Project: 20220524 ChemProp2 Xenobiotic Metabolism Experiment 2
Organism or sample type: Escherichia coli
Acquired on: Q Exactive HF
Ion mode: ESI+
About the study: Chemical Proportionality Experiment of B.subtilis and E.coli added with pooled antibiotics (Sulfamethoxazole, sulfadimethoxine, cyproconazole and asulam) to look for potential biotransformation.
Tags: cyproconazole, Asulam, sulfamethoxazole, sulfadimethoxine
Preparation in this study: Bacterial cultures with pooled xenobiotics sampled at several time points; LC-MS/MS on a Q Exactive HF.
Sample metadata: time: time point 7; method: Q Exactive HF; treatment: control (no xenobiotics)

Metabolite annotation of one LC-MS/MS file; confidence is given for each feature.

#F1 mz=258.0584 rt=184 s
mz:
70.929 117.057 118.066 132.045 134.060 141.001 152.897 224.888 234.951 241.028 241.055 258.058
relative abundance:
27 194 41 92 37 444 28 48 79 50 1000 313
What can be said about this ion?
Likely formula C14H11NO2S ([M+H]+, ion C14H12NO2S+). Class: Indoles and derivatives.
Assigned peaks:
- 117.057: C8H7N+•
- 118.066: C8H8N+ (C6H4O2S lost)
- 132.045: C8H6NO+ (C6H6OS lost)
- 141.001: C6H5O2S+ (C8H7N lost)
- 241.055: C14H11NOS+•
- 258.058: C14H12NO2S+ precursor
Structure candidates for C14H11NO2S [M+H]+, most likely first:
- 0.21 O=S(c1ccc(O)cc1)c1c[nH]c2ccccc12 (in silico)
- 0.79 not listed

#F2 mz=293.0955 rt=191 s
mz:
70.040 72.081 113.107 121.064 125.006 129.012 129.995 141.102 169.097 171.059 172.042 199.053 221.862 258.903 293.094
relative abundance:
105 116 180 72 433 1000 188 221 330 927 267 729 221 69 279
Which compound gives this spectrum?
Likely formula C14H16N2O3S ([M+H]+, ion C14H17N2O3S+).
Assigned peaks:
- 72.081: C4H10N+
- 113.107: C6H13N2+ (C8H4O3S lost)
- 125.006: C6H5OS+ (C8H12N2O2 lost)
- 129.012: C4H5N2OS+ (C10H12O2 lost)
- 129.995: C4H4NO2S+ (C10H13NO lost)
- 141.102: C7H13N2O+ (C7H4O2S lost)
- 169.097: C8H13N2O2+ (C6H4OS lost)
- 171.059: C7H11N2OS+ (C7H6O2 lost)
- 172.042: C7H10NO2S+ (C7H7NO lost)
- 199.053: C8H11N2O2S+ (C6H6O lost)
- 293.094: C14H17N2O3S+ precursor

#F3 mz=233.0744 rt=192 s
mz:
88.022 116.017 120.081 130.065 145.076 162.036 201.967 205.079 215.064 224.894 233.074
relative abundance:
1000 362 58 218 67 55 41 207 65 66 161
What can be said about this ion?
Likely formula C12H12N2OS ([M+H]+, ion C12H13N2OS+).
Assigned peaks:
- 88.022: C3H6NS+ (C9H7NO lost)
- 116.017: C4H6NOS+ (C8H7N lost)
- 120.081: C8H10N+ (C4H3NOS lost)
- 130.065: C9H8N+ (C3H5NOS lost)
- 145.076: C9H9N2+ (C3H4OS lost)
- 162.036: C9H8NS+ (C3H5NO lost)
- 205.079: C11H13N2S+ (CO lost)
- 215.064: C12H11N2S+ (H2O lost)
- 233.074: C12H13N2OS+ precursor
Structure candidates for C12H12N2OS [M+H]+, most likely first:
- 0.08 O=C1NCCSC1c1c[nH]c2ccccc12 (in silico)
- 0.05 O=C1SCCNC1c1c[nH]c2ccccc12 (in silico)
- 0.04 O=CN1CCSC1c1c[nH]c2ccccc12 (in silico)
- 0.83 not listed
